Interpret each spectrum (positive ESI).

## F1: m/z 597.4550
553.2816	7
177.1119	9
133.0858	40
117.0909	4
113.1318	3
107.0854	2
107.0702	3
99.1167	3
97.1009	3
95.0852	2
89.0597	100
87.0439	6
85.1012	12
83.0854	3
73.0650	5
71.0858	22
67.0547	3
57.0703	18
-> C31H65O10+; most likely C31H64O10 as [M+H]+. No structure assigned. Likely class: Organooxygen compounds. Retention 7.4 min.
Possible structures for C31H64O10 [M+H]+ (probability): CCCCCCCCCCCCCOCCOCCOCCOCCOCCOCCOCCOCCOCCO (29%); CC(C)CCCCCCCCCCOCCOCCOCCOCCOCCOCCOCCOCCOCCO (6%); CCCCCCCCCCC(C)COCCOCCOCCOCCOCCOCCOCCOCCOCCO (3%); none of these (62%)
Assigned peaks: 177.1119 C8H17O4+; 133.0858 C6H13O3+; 117.0909 C6H13O2+; 89.0597 C4H9O2+; 87.0439 C4H7O2+; 85.1012 C6H13+; 73.0650 C4H9O+; 71.0858 C5H11+; 57.0703 C4H9+

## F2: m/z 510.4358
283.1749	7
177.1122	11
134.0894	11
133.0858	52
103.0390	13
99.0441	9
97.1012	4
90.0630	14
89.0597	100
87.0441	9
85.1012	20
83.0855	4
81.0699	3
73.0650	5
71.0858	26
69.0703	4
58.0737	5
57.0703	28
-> C27H60NO7+; most likely C27H56O7 as [M+NH4]+. No structure assigned. Likely class: Organooxygen compounds. Retention 7.5 min.
Possible structures for C27H56O7 [M+NH4]+ (probability): CCCCCCCCCCCCCCCOCCOCCOCCOCCOCCOCCO (50%); none of these (50%)
Assigned peaks: 283.1749 C12H27O7+; 103.0390 C4H7O3+; 99.0441 C5H7O2+; 87.0441 C4H7O2+; 85.1012 C6H13+; 83.0855 C6H11+; 73.0650 C4H9O+; 71.0858 C5H11+; 57.0703 C4H9+

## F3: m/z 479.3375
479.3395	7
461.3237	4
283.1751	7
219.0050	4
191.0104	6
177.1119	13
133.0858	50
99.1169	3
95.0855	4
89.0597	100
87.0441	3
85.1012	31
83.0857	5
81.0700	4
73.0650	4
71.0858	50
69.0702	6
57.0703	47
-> Ion formula C28H47O6+; adduct and structure open. Retention 7.5 min.
Assigned peaks: 479.3395 precursor; 95.0855 C7H11+; 85.1012 C6H13+; 83.0857 C6H11+; 71.0858 C5H11+; 69.0702 C5H9+; 57.0703 C4H9+

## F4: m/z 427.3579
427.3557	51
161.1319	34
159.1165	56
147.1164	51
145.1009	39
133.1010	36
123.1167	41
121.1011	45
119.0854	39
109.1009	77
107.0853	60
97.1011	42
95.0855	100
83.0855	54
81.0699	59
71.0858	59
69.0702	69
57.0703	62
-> Ion formula C29H47O2+; adduct and structure open. Likely class: Steroids and steroid derivatives. Retention 7.5 min.
Possible structures for C29H46O2 [M+H]+ (probability): CCC(CCC(C)C1CCC2(C)C1CCC1C2CC(=O)C2=CC(=O)CCC21C)C(C)C (7%); CCC(CCC(C)C1CCC2C3=CC(=O)C4CC(=O)CCC4(C)C3CCC21C)C(C)C (in silico) (6%); none of these (87%)
Assigned peaks: 427.3557 precursor; 161.1319 C12H17+; 159.1165 C12H15+; 147.1164 C11H15+; 145.1009 C11H13+; 133.1010 C10H13+; 123.1167 C9H15+; 119.0854 C9H11+; 109.1009 C8H13+; 107.0853 C8H11+; 97.1011 C7H13+; 95.0855 C7H11+; 83.0855 C6H11+; 81.0699 C6H9+; 71.0858 C5H11+; 69.0702 C5H9+; 57.0703 C4H9+

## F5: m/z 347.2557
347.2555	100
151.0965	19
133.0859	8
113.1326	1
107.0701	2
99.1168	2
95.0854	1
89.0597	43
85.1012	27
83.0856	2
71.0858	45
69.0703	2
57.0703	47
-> Ion formula C20H36NaO3+; adduct and structure open. Another ion of the same compound would help confirm this. Retention 7.5 min.
Assigned peaks: 347.2555 precursor; 107.0701 C4H11O3+; 99.1168 C7H15+; 85.1012 C6H13+; 71.0858 C5H11+; 69.0703 C5H9+; 57.0703 C4H9+

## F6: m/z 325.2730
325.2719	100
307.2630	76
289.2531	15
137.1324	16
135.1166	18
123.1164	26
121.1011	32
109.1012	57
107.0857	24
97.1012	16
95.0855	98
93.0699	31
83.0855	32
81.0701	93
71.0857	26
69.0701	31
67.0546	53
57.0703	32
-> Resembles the [M+H-H2O]+ spectrum of 8-hydroxy-8-(3-octyloxiran-2-yl)octanoic acid (CCCCCCCCC1OC1C(O)CCCCCCC(=O)O, m/z 297.2424); the precursor differs by +C2H4. Ion formula C20H37O3+. Most simply C2H4 more (chain two carbons longer, or two methyls), position undetermined. The formula is firmer than the structure. Retention 7.5 min.
Assigned peaks: 325.2719 precursor; 307.2630 C20H35O2+ (loss of H2O); 289.2531 C20H33O+ (loss of 2 H2O); 137.1324 C10H17+; 135.1166 C10H15+; 123.1164 C9H15+; 109.1012 C8H13+; 107.0857 C8H11+; 97.1012 C7H13+; 95.0855 C7H11+; 93.0699 C7H9+; 83.0855 C6H11+; 81.0701 C6H9+; 71.0857 C5H11+; 69.0701 C5H9+; 67.0546 C5H7+; 57.0703 C4H9+

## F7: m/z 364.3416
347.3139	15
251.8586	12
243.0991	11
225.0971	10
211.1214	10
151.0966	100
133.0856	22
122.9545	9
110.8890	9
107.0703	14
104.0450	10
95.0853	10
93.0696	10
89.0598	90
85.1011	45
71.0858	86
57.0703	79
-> C20H46NO4+; most likely C20H42O4 as [M+NH4]+. No structure assigned. Likely class: Organooxygen compounds. Retention 7.5 min.
Possible structures for C20H42O4 [M+NH4]+ (probability): 2-[2-(2-tetradecoxyethoxy)ethoxy]ethanol, CCCCCCCCCCCCCCOCCOCCOCCO (44%); none of these (56%)
Assigned peaks: 151.0966 C6H15O4+; 107.0703 C4H11O3+; 95.0853 C7H11+; 93.0696 C7H9+; 85.1011 C6H13+; 71.0858 C5H11+; 57.0703 C4H9+

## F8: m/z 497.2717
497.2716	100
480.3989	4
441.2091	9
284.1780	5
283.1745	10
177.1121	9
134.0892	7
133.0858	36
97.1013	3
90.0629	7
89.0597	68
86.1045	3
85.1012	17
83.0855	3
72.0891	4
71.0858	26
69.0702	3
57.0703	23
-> C24H42NaO9+; most likely C24H42O9 as [M+Na]+. No structure assigned. Retention 7.5 min.
Assigned peaks: 497.2716 precursor; 441.2091 C20H34NaO9+ (loss of C4H8); 283.1745 C12H27O7+; 177.1121 C8H17O4+; 133.0858 C6H13O3+; 97.1013 C7H13+; 89.0597 C4H9O2+; 85.1012 C6H13+; 83.0855 C6H11+; 71.0858 C5H11+; 69.0702 C5H9+; 57.0703 C4H9+

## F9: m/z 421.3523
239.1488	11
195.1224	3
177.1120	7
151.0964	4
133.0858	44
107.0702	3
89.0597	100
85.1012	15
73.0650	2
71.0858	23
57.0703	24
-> C23H49O6+; most likely C23H48O6 as [M+H]+. No structure assigned. Likely class: Organooxygen compounds. Retention 7.6 min.
Possible structures for C23H48O6 [M+H]+ (probability): 2-[2-[2-[2-(2-tridecoxyethoxy)ethoxy]ethoxy]ethoxy]ethanol, CCCCCCCCCCCCCOCCOCCOCCOCCOCCO (48%); none of these (52%)
Assigned peaks: 239.1488 C10H23O6+; 85.1012 C6H13+; 71.0858 C5H11+; 57.0703 C4H9+

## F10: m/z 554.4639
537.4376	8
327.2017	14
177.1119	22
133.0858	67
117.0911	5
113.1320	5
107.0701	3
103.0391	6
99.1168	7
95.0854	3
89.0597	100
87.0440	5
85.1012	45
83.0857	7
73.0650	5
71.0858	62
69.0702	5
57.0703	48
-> C29H64NO8+; most likely C29H60O8 as [M+NH4]+. No structure assigned. Likely class: Organooxygen compounds. Retention 7.6 min.
Possible structures for C29H60O8 [M+NH4]+ (probability): CCCCCCCCCCCCCCCOCCOCCOCCOCCOCCOCCOCCO (30%); none of these (70%)
Assigned peaks: 327.2017 C14H31O8+; 117.0911 C6H13O2+; 113.1320 C8H17+; 103.0391 C4H7O3+; 99.1168 C7H15+; 87.0440 C4H7O2+; 85.1012 C6H13+; 83.0857 C6H11+; 73.0650 C4H9O+; 71.0858 C5H11+; 69.0702 C5H9+; 57.0703 C4H9+

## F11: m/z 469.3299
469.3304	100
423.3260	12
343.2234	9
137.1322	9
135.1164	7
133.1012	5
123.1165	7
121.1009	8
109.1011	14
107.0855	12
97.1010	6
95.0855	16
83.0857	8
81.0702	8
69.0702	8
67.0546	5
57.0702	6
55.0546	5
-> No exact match. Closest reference: enoxolone, CC1(C(=O)O)CCC2(C)CCC3(C)C(=CC(=O)C4C5(C)CCC(O)C(C)(C)C5CCC43C)C2C1 ([M+H-H2O]+ 453.3363), shifted by +15.9949 (+O). Ion formula C30H45O4+. The link is tentative. Retention 7.6 min.
Assigned peaks: 469.3304 precursor; 423.3260 C29H43O2+ (loss of CH2O2); 135.1164 C10H15+; 133.1012 C10H13+; 123.1165 C9H15+; 109.1011 C8H13+; 107.0855 C8H11+; 95.0855 C7H11+; 83.0857 C6H11+; 81.0702 C6H9+; 69.0702 C5H9+; 67.0546 C5H7+; 55.0546 C4H7+

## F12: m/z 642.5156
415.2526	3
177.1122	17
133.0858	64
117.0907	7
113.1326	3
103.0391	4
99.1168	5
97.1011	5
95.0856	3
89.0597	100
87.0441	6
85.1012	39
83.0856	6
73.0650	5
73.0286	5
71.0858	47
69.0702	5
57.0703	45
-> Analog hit: Polidocanol | CCCCCCCCCCCCOCCOCCOCCOCCOCCOCCOCCOCCOCCO | [M+NH4]+ | delta +42.0470 | +C3H6. Formula C33H68O10, [M+NH4]+. Most simply C3H6 more (longer chain), position undetermined. The link is tentative. Retention 7.6 min.
Assigned peaks: 415.2526 C18H39O10+; 177.1122 C8H17O4+; 133.0858 C6H13O3+; 117.0907 C6H13O2+; 113.1326 C8H17+; 99.1168 C7H15+; 97.1011 C7H13+; 89.0597 C4H9O2+; 87.0441 C4H7O2+; 85.1012 C6H13+; 83.0856 C6H11+; 73.0650 C4H9O+; 71.0858 C5H11+; 69.0702 C5H9+; 57.0703 C4H9+

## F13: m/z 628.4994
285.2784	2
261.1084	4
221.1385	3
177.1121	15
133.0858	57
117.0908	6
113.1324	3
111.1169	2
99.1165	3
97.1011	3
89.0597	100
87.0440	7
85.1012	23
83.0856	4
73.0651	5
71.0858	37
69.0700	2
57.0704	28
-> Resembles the [M+NH4]+ spectrum of Polidocanol (CCCCCCCCCCCCOCCOCCOCCOCCOCCOCCOCCOCCOCCO, m/z 600.4681); the precursor differs by +C2H4. Formula C32H66O10, [M+NH4]+. Suggests C2H4 more (chain two carbons longer, or two methyls). Retention 7.6 min.
Assigned peaks: 285.2784 C18H37O2+; 221.1385 C10H21O5+; 177.1121 C8H17O4+; 133.0858 C6H13O3+; 117.0908 C6H13O2+; 113.1324 C8H17+; 111.1169 C8H15+; 99.1165 C7H15+; 97.1011 C7H13+; 89.0597 C4H9O2+; 87.0440 C4H7O2+; 85.1012 C6H13+; 83.0856 C6H11+; 73.0651 C4H9O+; 71.0858 C5H11+; 69.0700 C5H9+; 57.0704 C4H9+

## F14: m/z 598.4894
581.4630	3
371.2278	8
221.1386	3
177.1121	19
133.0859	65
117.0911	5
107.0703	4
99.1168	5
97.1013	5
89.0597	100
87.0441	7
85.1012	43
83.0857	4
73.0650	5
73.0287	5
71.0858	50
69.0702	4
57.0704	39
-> C31H68NO9+; most likely C31H64O9 as [M+NH4]+. No structure assigned. Likely class: Organooxygen compounds. Retention 7.6 min.
Possible structures for C31H64O9 [M+NH4]+ (probability): CCCCCCCCCCCCCCCOCCOCCOCCOCCOCCOCCOCCOCCO (30%); none of these (70%)
Assigned peaks: 371.2278 C16H35O9+; 117.0911 C6H13O2+; 107.0703 C4H11O3+; 99.1168 C7H15+; 97.1013 C7H13+; 87.0441 C4H7O2+; 85.1012 C6H13+; 83.0857 C6H11+; 73.0650 C4H9O+; 73.0287 C3H5O2+; 71.0858 C5H11+; 69.0702 C5H9+; 57.0704 C4H9+

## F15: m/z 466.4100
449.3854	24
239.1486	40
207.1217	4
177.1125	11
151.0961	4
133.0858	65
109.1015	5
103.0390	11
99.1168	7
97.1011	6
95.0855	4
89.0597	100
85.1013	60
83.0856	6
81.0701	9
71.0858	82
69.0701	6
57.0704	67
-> C25H56NO6+; most likely C25H52O6 as [M+NH4]+. No structure assigned. Likely class: Organooxygen compounds. Retention 7.6 min.
Possible structures for C25H52O6 [M+NH4]+ (probability): CCCCCCCCCCCCCCCOCCOCCOCCOCCOCCO (55%); none of these (45%)
Assigned peaks: 239.1486 C10H23O6+; 207.1217 C9H19O5+; 109.1015 C8H13+; 103.0390 C4H7O3+; 99.1168 C7H15+; 97.1011 C7H13+; 85.1013 C6H13+; 83.0856 C6H11+; 81.0701 C6H9+; 71.0858 C5H11+; 69.0701 C5H9+; 57.0704 C4H9+

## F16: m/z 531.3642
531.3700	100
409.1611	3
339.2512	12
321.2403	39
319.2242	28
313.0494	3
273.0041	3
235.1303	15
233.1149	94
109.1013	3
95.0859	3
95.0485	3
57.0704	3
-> No annotation. Retention 7.7 min.

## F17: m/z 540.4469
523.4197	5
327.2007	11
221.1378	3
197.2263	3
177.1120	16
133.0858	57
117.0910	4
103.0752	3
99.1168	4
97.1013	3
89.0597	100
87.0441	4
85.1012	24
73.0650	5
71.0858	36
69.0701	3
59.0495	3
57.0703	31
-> C28H62NO8+; most likely C28H58O8 as [M+NH4]+. No structure assigned. Likely class: Organooxygen compounds. Retention 7.7 min.
Possible structures for C28H58O8 [M+NH4]+ (probability): CCCCCCCCCCCCCCOCCOCCOCCOCCOCCOCCOCCO (48%); none of these (52%)
Assigned peaks: 523.4197 C28H59O8+ (loss of NH3); 327.2007 C14H31O8+; 85.1012 C6H13+; 73.0650 C4H9O+; 71.0858 C5H11+; 57.0703 C4H9+

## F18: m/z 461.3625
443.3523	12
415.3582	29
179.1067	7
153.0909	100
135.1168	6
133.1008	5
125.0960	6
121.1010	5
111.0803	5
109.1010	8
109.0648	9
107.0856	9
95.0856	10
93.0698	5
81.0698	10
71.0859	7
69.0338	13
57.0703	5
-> Ion formula C29H49O4+; adduct and structure open. Retention 7.7 min.
Assigned peaks: 443.3523 C29H47O3+ (loss of H2O); 179.1067 C11H15O2+; 153.0909 C9H13O2+; 135.1168 C10H15+; 133.1008 C10H13+; 125.0960 C8H13O+; 111.0803 C7H11O+; 109.1010 C8H13+; 109.0648 C7H9O+; 107.0856 C8H11+; 95.0856 C7H11+; 93.0698 C7H9+; 81.0698 C6H9+; 71.0859 C5H11+; 69.0338 C4H5O+; 57.0703 C4H9+

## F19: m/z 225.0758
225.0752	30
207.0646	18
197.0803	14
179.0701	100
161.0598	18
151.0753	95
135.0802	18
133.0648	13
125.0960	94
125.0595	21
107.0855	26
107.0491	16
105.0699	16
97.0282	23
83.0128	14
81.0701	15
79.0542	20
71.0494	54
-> C11H13O5+; most likely C11H12O5 as [M+H]+. No structure assigned. Retention 7.7 min.
Assigned peaks: 225.0752 precursor; 207.0646 C11H11O4+ (loss of H2O); 197.0803 C10H13O4+ (loss of CO); 179.0701 C10H11O3+ (loss of CH2O2); 161.0598 C10H9O2+ (loss of CH2O2 + H2O); 151.0753 C9H11O2+ (loss of C2H2O3); 135.0802 C9H11O+ (loss of C2H2O4); 133.0648 C9H9O+ (loss of C2H4O4); 125.0960 C8H13O+ (loss of C3O4); 125.0595 C7H9O2+; 107.0855 C8H11+; 107.0491 C7H7O+; 105.0699 C8H9+; 97.0282 C5H5O2+; 83.0128 C4H3O2+; 81.0701 C6H9+; 79.0542 C6H7+; 71.0494 C4H7O+

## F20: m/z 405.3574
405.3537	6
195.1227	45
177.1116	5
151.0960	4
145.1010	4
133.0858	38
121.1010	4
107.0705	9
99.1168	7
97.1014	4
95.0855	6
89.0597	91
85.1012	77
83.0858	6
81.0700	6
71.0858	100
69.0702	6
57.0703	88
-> C23H49O5+; most likely C23H48O5 as [M+H]+. No structure assigned. Likely class: Organooxygen compounds. Retention 7.7 min.
Possible structures for C23H48O5 [M+H]+ (probability): 2-[2-[2-(2-pentadecoxyethoxy)ethoxy]ethoxy]ethanol, CCCCCCCCCCCCCCCOCCOCCOCCOCCO (30%); CC(C)CCCC(C)CCCC(C)CCOCCOCCOCCOCCO (4%); none of these (66%)
Assigned peaks: 405.3537 precursor; 195.1227 C8H19O5+; 107.0705 C4H11O3+; 99.1168 C7H15+; 95.0855 C7H11+; 85.1012 C6H13+; 83.0858 C6H11+; 81.0700 C6H9+; 71.0858 C5H11+; 69.0702 C5H9+; 57.0703 C4H9+

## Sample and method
Source given for the study: environmental samples
MS platform: Q Exactive
Method: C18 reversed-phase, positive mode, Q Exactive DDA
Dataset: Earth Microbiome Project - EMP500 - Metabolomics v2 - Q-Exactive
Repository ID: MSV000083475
